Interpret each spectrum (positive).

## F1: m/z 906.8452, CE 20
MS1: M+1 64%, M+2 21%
#1 265.253 / 41 <C18H33O+>
#2 577.516 / 229 <C37H69O4+>
#3 578.520 / 92
#4 605.550 / 1000 <C39H73O4+>
#5 606.550 / 452
#6 607.563 / 607 <C39H75O4+>
#7 608.565 / 214
#8 609.564 / 48
#9 633.582 / 181 <C41H77O4+>
#10 634.589 / 82
#11 906.841 / 254 <precursor>
Annotation?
Ion formula C57H112NO6+; adduct and structure open. Likely class: Glycerolipids. (p = 1.00). Retention 10.2 min.

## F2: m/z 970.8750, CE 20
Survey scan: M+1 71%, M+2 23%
#1 245.211 / 45 <C14H29O3+>
#2 246.238 / 30
#3 246.273 / 22
#4 263.235 / 67
#5 319.256 / 22
#6 599.483 / 147
#7 599.508 / 536 <C39H67O4+>
#8 600.459 / 37
#9 600.511 / 207
#10 673.610 / 1000 <C44H81O4+>
#11 674.588 / 225 <C43H78O5+•>
#12 674.620 / 253 <C44H82O4+•>
#13 675.614 / 135 <C43H81NO4+•>
#14 953.826 / 58
#15 953.868 / 96
#16 954.841 / 74
#17 954.876 / 24
#18 955.851 / 52
#19 970.880 / 349 <precursor>
Identity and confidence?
Level 3: TG 59:4 | C62H112O6 | [M+NH4]+. Retention 10.2 min.

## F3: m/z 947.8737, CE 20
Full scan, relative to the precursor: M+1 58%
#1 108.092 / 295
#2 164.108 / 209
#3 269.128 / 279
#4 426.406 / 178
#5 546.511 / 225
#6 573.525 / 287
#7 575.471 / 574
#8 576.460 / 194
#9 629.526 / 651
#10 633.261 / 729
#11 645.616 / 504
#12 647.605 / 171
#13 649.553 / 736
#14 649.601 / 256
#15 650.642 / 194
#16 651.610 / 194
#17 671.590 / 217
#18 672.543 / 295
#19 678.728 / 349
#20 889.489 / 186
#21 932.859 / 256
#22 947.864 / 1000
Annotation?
Unknown. Retention 10.2 min.

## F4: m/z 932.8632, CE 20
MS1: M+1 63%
#1 109.103 / 46
#2 123.118 / 36
#3 245.227 / 35
#4 263.237 / 109 <C18H31O+>
#5 575.503 / 625 <C37H67O4+>
#6 576.503 / 267 <C36H66NO4+>
#7 577.492 / 22
#8 577.519 / 27
#9 603.536 / 692 <C39H71O4+>
#10 604.537 / 290
#11 605.540 / 57
#12 631.565 / 665 <C41H75O4+>
#13 632.568 / 307
#14 633.571 / 116
#15 634.584 / 23
#16 635.595 / 1000 <C41H79O4+>
#17 636.600 / 452
#18 637.604 / 88
#19 659.597 / 612 <C43H79O4+>
#20 660.600 / 313
#21 661.605 / 64
#22 932.861 / 486 <precursor>
Annotation?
Ion formula C59H114NO6+; adduct and structure open. Likely class: Glycerolipids. (p = 1.00). Retention 10.3 min.

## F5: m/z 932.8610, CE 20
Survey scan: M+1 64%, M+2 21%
#1 109.103 / 57
#2 123.118 / 40
#3 245.229 / 36
#4 263.237 / 128 <C18H31O+>
#5 319.264 / 31
#6 575.503 / 627 <C37H67O4+>
#7 576.504 / 252
#8 577.508 / 42
#9 603.534 / 813 <C39H71O4+>
#10 604.538 / 371
#11 605.541 / 80
#12 631.565 / 736 <C41H75O4+>
#13 632.568 / 361
#14 633.574 / 153
#15 634.582 / 48
#16 635.596 / 1000 <C41H79O4+>
#17 636.598 / 511
#18 637.603 / 99
#19 659.596 / 543 <C43H79O4+>
#20 660.597 / 275 <C42H78NO4+>
#21 661.606 / 54
#22 932.860 / 568 <precursor>
Annotation?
Ion formula C59H114NO6+; adduct and structure open. Likely class: Glycerolipids. (p = 1.00). Retention 10.3 min.

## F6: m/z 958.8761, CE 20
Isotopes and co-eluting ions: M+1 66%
#1 109.103 / 34
#2 121.100 / 30
#3 123.117 / 23
#4 245.227 / 26
#5 263.237 / 85 <C18H31O+>
#6 265.245 / 62
#7 319.260 / 22
#8 397.372 / 31
#9 601.520 / 1000 <C39H69O4+>
#10 602.521 / 521
#11 603.523 / 108
#12 659.597 / 928 <C43H79O4+>
#13 660.602 / 467 <C43H80O4+•>
#14 661.610 / 950 <C43H81O4+>
#15 662.615 / 412
#16 663.619 / 84
#17 941.854 / 65 <C61H113O6+ (loss of NH3)>
#18 942.835 / 21
#19 942.870 / 32
#20 958.874 / 553 <precursor>
What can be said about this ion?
Lipid: TG 58:3 (C61H112O6, [M+NH4]+). Retention 10.3 min.

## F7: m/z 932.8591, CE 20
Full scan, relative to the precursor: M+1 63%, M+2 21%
#1 109.102 / 56 <C8H13+>
#2 123.118 / 40
#3 245.227 / 26
#4 263.236 / 110 <C18H31O+>
#5 341.303 / 29
#6 575.502 / 366 <C37H67O4+>
#7 576.506 / 160
#8 577.509 / 29
#9 603.532 / 1000 <C39H71O4+>
#10 604.536 / 471
#11 605.539 / 101
#12 631.563 / 776 <C41H75O4+>
#13 632.566 / 374
#14 633.577 / 500 <C41H77O4+>
#15 634.581 / 215
#16 635.595 / 874 <C41H79O4+>
#17 636.597 / 409
#18 637.603 / 84
#19 659.595 / 321 <C43H79O4+>
#20 660.597 / 162 <C42H78NO4+>
#21 661.603 / 37
#22 932.861 / 490 <precursor>
Best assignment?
Ion formula C59H114NO6+; adduct and structure open. Likely class: Glycerolipids. (p = 0.99). Retention 10.2 min.

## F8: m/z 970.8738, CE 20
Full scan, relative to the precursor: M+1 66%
#1 137.133 / 27
#2 181.133 / 22
#3 245.221 / 38
#4 249.768 / 29
#5 261.215 / 30
#6 263.238 / 66 <C18H31O+>
#7 373.342 / 22
#8 411.381 / 35
#9 446.056 / 39
#10 599.502 / 665 <C39H67O4+>
#11 600.496 / 336 <C38H66NO4+>
#12 600.529 / 74
#13 601.523 / 59 <C39H69O4+>
#14 605.813 / 30
#15 671.596 / 21
#16 673.609 / 1000 <C44H81O4+>
#17 674.614 / 402
#18 675.616 / 156
#19 953.856 / 114 <C62H113O6+ (loss of NH3)>
#20 954.862 / 106 <C62H114O6+•>
#21 955.866 / 63
#22 970.864 / 410
Identity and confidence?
Ion formula C62H116NO6+; adduct and structure open. Likely class: Glycerolipids. (p = 0.99). Retention 10.2 min.

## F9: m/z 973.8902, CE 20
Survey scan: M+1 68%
#1 151.109 / 130
#2 164.158 / 333
#3 175.146 / 188
#4 180.182 / 130
#5 263.243 / 135
#6 317.244 / 255 <C16H33N2O4+>
#7 575.528 / 156
#8 599.479 / 219
#9 599.525 / 625 <C36H71O6+>
#10 600.509 / 295
#11 600.530 / 308
#12 601.527 / 305
#13 635.607 / 333 <C40H79N2O3+>
#14 673.611 / 240
#15 674.594 / 365 <C42H78N2O4+•>
#16 674.627 / 1000 <C40H84NO6+>
#17 675.635 / 271
#18 954.528 / 485
#19 955.819 / 213
#20 955.864 / 188
#21 971.840 / 203
#22 971.889 / 323
Annotation?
Ion formula C61H117N2O6+; adduct and structure open. Another ion of the same compound would help confirm this. (p = 0.97). Retention 10.3 min.

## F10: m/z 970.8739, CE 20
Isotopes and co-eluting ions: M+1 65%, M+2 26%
#1 145.105 / 63
#2 147.115 / 34
#3 245.230 / 52
#4 261.215 / 40
#5 263.233 / 33
#6 263.248 / 40
#7 411.387 / 78
#8 599.504 / 746 <C39H67O4+>
#9 600.502 / 336 <C38H66NO4+>
#10 672.600 / 37
#11 673.572 / 169 <C43H77O5+>
#12 673.612 / 1000 <C44H81O4+>
#13 674.607 / 554 <C43H80NO4+>
#14 675.529 / 34
#15 675.595 / 44 <C43H79O5+>
#16 675.626 / 154 <C44H83O4+>
#17 711.248 / 35
#18 953.861 / 95
#19 954.858 / 82
#20 955.866 / 51
#21 956.866 / 63 <C61H114NO6+ (loss of CH2)>
#22 970.876 / 395 <precursor>
What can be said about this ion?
Ion formula C62H116NO6+; adduct and structure open. Likely class: Glycerolipids. (p = 0.99). Retention 10.3 min.

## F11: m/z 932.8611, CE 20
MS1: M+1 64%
#1 263.239 / 25
#2 265.254 / 58 <C18H33O+>
#3 575.498 / 36
#4 603.532 / 735 <C39H71O4+>
#5 604.535 / 325
#6 605.538 / 83
#7 631.565 / 193 <C41H75O4+>
#8 632.567 / 94
#9 633.579 / 1000 <C41H77O4+>
#10 634.583 / 466
#11 635.588 / 262
#12 636.596 / 74 <C40H78NO4+>
#13 659.594 / 28
#14 932.860 / 300 <precursor>
Best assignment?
Ion formula C59H114NO6+; adduct and structure open. Likely class: Glycerolipids. (p = 1.00). Retention 10.2 min.

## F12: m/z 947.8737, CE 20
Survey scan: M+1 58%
#1 174.978 / 264
#2 243.202 / 287
#3 314.281 / 276
#4 440.253 / 379
#5 549.487 / 230
#6 551.208 / 287
#7 573.447 / 276
#8 574.491 / 414
#9 603.522 / 655 <C38H69NO4+•>
#10 633.504 / 322
#11 633.567 / 506 <C40H75NO4+•>
#12 649.577 / 391 <C41H77O5+>
#13 672.602 / 276
#14 673.617 / 632 <C44H81O4+>
#15 703.672 / 276 <C45H87N2O3+>
#16 912.837 / 517 <C59H110NO5+ (loss of H2O + NH3)>
#17 929.736 / 414
#18 929.848 / 517
#19 943.837 / 241
#20 945.863 / 241
#21 945.908 / 264
#22 947.871 / 1000 <precursor>
Which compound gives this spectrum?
Ion formula C59H115N2O6+; adduct and structure open. Another ion of the same compound would help confirm this. (p = 0.91). Retention 10.2 min.

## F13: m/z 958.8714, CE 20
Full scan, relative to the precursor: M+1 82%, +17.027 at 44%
#1 122.101 / 30
#2 123.109 / 71
#3 263.232 / 82
#4 263.248 / 38
#5 265.250 / 58
#6 397.358 / 40
#7 601.520 / 1000 <C39H69O4+>
#8 602.520 / 481
#9 603.524 / 68
#10 629.538 / 42
#11 630.559 / 28
#12 631.572 / 87
#13 659.520 / 45
#14 659.590 / 879
#15 660.580 / 273
#16 660.609 / 411 <C39H82NO6+>
#17 661.543 / 29
#18 661.610 / 941 <C43H81O4+>
#19 662.612 / 513 <C42H80NO4+>
#20 663.620 / 80
#21 941.850 / 48 <C61H113O6+ (loss of NH3)>
#22 958.872 / 506 <precursor>
Which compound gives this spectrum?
Ion formula C61H116NO6+; adduct and structure open. Likely class: Glycerolipids. (p = 1.00). Retention 10.3 min.

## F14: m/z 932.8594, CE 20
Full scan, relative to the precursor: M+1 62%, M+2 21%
#1 109.102 / 42 <C8H13+>
#2 121.100 / 21
#3 123.117 / 37
#4 135.117 / 21
#5 245.227 / 21
#6 263.235 / 81 <C18H31O+>
#7 265.247 / 24
#8 575.502 / 190 <C37H67O4+>
#9 576.506 / 83
#10 603.533 / 1000 <C39H71O4+>
#11 604.537 / 434
#12 605.539 / 104
#13 631.563 / 558 <C41H75O4+>
#14 632.568 / 250
#15 633.578 / 745 <C41H77O4+>
#16 634.582 / 328
#17 635.593 / 637 <C41H79O4+>
#18 636.598 / 287
#19 637.600 / 59
#20 659.593 / 170 <C43H79O4+>
#21 660.595 / 84
#22 932.860 / 446 <precursor>
Best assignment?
triacylglycerol; TG 56:2; C59H110O6; [M+NH4]+. Retention 10.2 min.

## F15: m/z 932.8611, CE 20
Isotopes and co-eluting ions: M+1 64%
#1 109.103 / 21
#2 265.253 / 58 <C18H33O+>
#3 603.532 / 652 <C39H71O4+>
#4 604.536 / 308
#5 605.541 / 79
#6 631.566 / 98 <C41H75O4+>
#7 632.562 / 52 <C40H74NO4+>
#8 633.514 / 21
#9 633.579 / 1000 <C41H77O4+>
#10 634.581 / 480
#11 635.589 / 173
#12 636.592 / 33
#13 932.859 / 247 <precursor>
What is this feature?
Ion formula C59H114NO6+; adduct and structure open. Likely class: Glycerolipids. (p = 1.00). Retention 10.2 min.

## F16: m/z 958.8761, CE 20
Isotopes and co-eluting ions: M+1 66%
#1 109.102 / 35
#2 121.102 / 28
#3 123.116 / 25
#4 135.118 / 27
#5 137.132 / 20
#6 245.225 / 28
#7 263.237 / 72 <C18H31O+>
#8 264.234 / 25
#9 265.253 / 33
#10 397.361 / 34
#11 601.518 / 994 <C39H69O4+>
#12 602.523 / 464
#13 603.525 / 96
#14 659.595 / 1000 <C43H79O4+>
#15 660.597 / 530 <C42H78NO4+>
#16 661.612 / 917 <C43H81O4+>
#17 662.614 / 402
#18 663.616 / 97
#19 941.848 / 66 <C61H113O6+ (loss of NH3)>
#20 942.860 / 49
#21 958.878 / 567 <precursor>
Annotation?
Ion formula C61H116NO6+; adduct and structure open. Likely class: Glycerolipids. (p = 1.00). Retention 10.3 min.

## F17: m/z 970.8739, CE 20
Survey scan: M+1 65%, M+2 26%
#1 109.104 / 28
#2 121.100 / 35
#3 245.229 / 25
#4 261.226 / 35
#5 263.232 / 45
#6 263.244 / 32
#7 411.386 / 31
#8 543.464 / 70 <C32H63O6+>
#9 599.502 / 663 <C39H67O4+>
#10 600.498 / 146 <C38H66NO4+>
#11 600.527 / 70
#12 601.493 / 101
#13 639.308 / 39
#14 673.610 / 1000 <C44H81O4+>
#15 674.616 / 511 <C44H82O4+•>
#16 675.611 / 96
#17 675.650 / 38
#18 953.852 / 168 <C62H113O6+ (loss of NH3)>
#19 954.841 / 43 <C61H112NO6+ (loss of CH4)>
#20 954.882 / 31
#21 955.855 / 40
#22 970.879 / 380 <precursor>
Which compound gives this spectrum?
triacylglycerol; TG 59:4; C62H112O6; [M+NH4]+. Retention 10.2 min.

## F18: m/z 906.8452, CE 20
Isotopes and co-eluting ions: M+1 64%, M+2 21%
#1 265.253 / 28
#2 267.273 / 35
#3 577.517 / 237 <C37H69O4+>
#4 578.520 / 84
#5 579.512 / 23
#6 605.548 / 1000 <C39H73O4+>
#7 606.550 / 407
#8 607.563 / 571 <C39H75O4+>
#9 608.535 / 67
#10 608.569 / 234
#11 609.573 / 53
#12 633.579 / 237 <C41H77O4+>
#13 634.583 / 88
#14 635.591 / 23
#15 906.845 / 193 <precursor>
What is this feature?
Ion formula C57H112NO6+; adduct and structure open. Likely class: Glycerolipids. (p = 1.00). Retention 10.2 min.

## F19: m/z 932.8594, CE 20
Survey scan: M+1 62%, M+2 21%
#1 109.102 / 36
#2 123.117 / 30
#3 135.115 / 23
#4 263.237 / 56 <C18H31O+>
#5 265.251 / 53 <C18H33O+>
#6 369.336 / 24
#7 575.499 / 114 <C37H67O4+>
#8 576.508 / 48
#9 603.533 / 946 <C39H71O4+>
#10 604.535 / 436
#11 605.541 / 100
#12 631.565 / 386 <C41H75O4+>
#13 632.566 / 195
#14 633.578 / 1000 <C41H77O4+>
#15 634.582 / 465
#16 635.592 / 488
#17 636.596 / 187
#18 637.603 / 40
#19 659.594 / 93 <C43H79O4+>
#20 660.598 / 45
#21 932.858 / 406 <precursor>
What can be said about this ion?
Level 3: TG 56:2 | C59H110O6 | [M+NH4]+. Retention 10.2 min.

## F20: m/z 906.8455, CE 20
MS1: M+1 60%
#1 109.102 / 21
#2 265.251 / 43 <C18H33O+>
#3 267.269 / 24
#4 577.518 / 215 <C37H69O4+>
#5 578.517 / 84 <C36H68NO4+>
#6 605.549 / 1000 <C39H73O4+>
#7 606.551 / 493
#8 607.563 / 570 <C39H75O4+>
#9 608.568 / 247
#10 609.567 / 44
#11 633.579 / 206 <C41H77O4+>
#12 634.586 / 84
#13 906.844 / 228 <precursor>
What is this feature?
[M+NH4]+ of TG 54:1, C57H108O6 (rule-based lipid annotation). Retention 10.2 min.

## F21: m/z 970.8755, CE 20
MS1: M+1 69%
#1 123.119 / 64
#2 261.224 / 51
#3 263.228 / 33
#4 263.242 / 50
#5 374.459 / 28
#6 599.500 / 731 <C39H67O4+>
#7 600.491 / 67
#8 600.511 / 209 <C39H68O4+•>
#9 601.500 / 41
#10 671.568 / 50
#11 673.609 / 1000 <C44H81O4+>
#12 674.527 / 59
#13 674.606 / 405 <C43H80NO4+>
#14 674.647 / 150 <C44H84NO3+>
#15 675.616 / 109 <C43H81NO4+•>
#16 676.594 / 28
#17 676.637 / 50
#18 953.809 / 85
#19 953.877 / 96
#20 954.834 / 47
#21 954.888 / 29
#22 955.848 / 89
Best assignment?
Ion formula C62H116NO6+; adduct and structure open. Likely class: Glycerolipids. (p = 0.99). Retention 10.3 min.

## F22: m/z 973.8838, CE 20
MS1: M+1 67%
#1 109.097 / 71
#2 110.101 / 77
#3 264.221 / 126 <C16H28N2O+•>
#4 320.257 / 82 <C20H34NO2+>
#5 599.513 / 486
#6 600.483 / 510
#7 600.520 / 476 <C35H70NO6+>
#8 601.510 / 230 <C38H67NO4+•>
#9 673.595 / 369
#10 673.631 / 138 <C41H85O6+>
#11 674.351 / 87
#12 674.589 / 410 <C43H78O5+•>
#13 674.628 / 1000 <C40H84NO6+>
#14 675.615 / 748 <C43H81NO4+•>
#15 676.627 / 270 <C43H82NO4+>
#16 707.186 / 72
#17 826.977 / 103
#18 937.850 / 122 <C61H111NO5+•>
#19 955.897 / 152
#20 971.836 / 252
#21 971.873 / 111
#22 973.888 / 277 <precursor>
What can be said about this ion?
Ion formula C61H117N2O6+; adduct and structure open. Another ion of the same compound would help confirm this. (p = 0.97). Retention 10.3 min.

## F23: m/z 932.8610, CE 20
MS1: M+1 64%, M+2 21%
#1 109.102 / 58 <C8H13+>
#2 123.119 / 46
#3 137.134 / 27
#4 245.228 / 49 <C18H29+>
#5 263.237 / 132 <C18H31O+>
#6 575.502 / 597 <C37H67O4+>
#7 576.508 / 227
#8 577.508 / 45
#9 603.533 / 861 <C39H71O4+>
#10 604.539 / 382
#11 605.536 / 52
#12 631.563 / 786 <C41H75O4+>
#13 632.568 / 384
#14 633.577 / 210
#15 634.582 / 62
#16 635.596 / 1000 <C41H79O4+>
#17 636.600 / 482
#18 637.602 / 93
#19 659.596 / 532 <C43H79O4+>
#20 660.598 / 263
#21 661.604 / 57
#22 932.861 / 578 <precursor>
Annotation?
triacylglycerol; TG 56:2; C59H110O6; [M+NH4]+. Retention 10.3 min.

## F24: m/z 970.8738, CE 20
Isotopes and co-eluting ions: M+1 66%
#1 109.100 / 62 <C8H13+>
#2 123.118 / 23
#3 123.125 / 40
#4 124.117 / 30
#5 245.232 / 27
#6 261.217 / 37
#7 263.243 / 48
#8 411.383 / 35
#9 577.737 / 28
#10 599.503 / 574 <C39H67O4+>
#11 599.552 / 46
#12 600.505 / 267
#13 601.489 / 44
#14 671.589 / 25
#15 673.612 / 1000 <C44H81O4+>
#16 674.615 / 497
#17 675.626 / 221 <C44H83O4+>
#18 953.855 / 104 <C62H113O6+ (loss of NH3)>
#19 953.898 / 26
#20 954.859 / 101 <C62H114O6+•>
#21 955.858 / 27
#22 970.867 / 483
What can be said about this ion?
[M+NH4]+ of TG 59:4, C62H112O6 (rule-based lipid annotation). Retention 10.2 min.

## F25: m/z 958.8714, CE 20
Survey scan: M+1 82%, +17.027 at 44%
#1 109.106 / 29
#2 123.117 / 26
#3 245.225 / 28
#4 247.245 / 26
#5 263.230 / 47
#6 265.252 / 39
#7 339.285 / 34
#8 397.356 / 66
#9 601.518 / 1000 <C39H69O4+>
#10 602.520 / 417
#11 603.526 / 76
#12 629.578 / 26
#13 631.558 / 58
#14 659.593 / 937 <C43H79O4+>
#15 660.597 / 537 <C42H78NO4+>
#16 661.611 / 849 <C43H81O4+>
#17 662.614 / 434
#18 663.616 / 85
#19 941.837 / 33
#20 941.874 / 28
#21 942.853 / 34
#22 958.879 / 613 <precursor>
What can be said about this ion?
Ion formula C61H116NO6+; adduct and structure open. Likely class: Glycerolipids. (p = 1.00). Retention 10.3 min.

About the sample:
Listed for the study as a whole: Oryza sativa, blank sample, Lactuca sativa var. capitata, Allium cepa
Mass spectrometer: Waters Xevo G2 Q-Tof
This injection: tissue: seed; organism: Cucurbita maxima
Dataset: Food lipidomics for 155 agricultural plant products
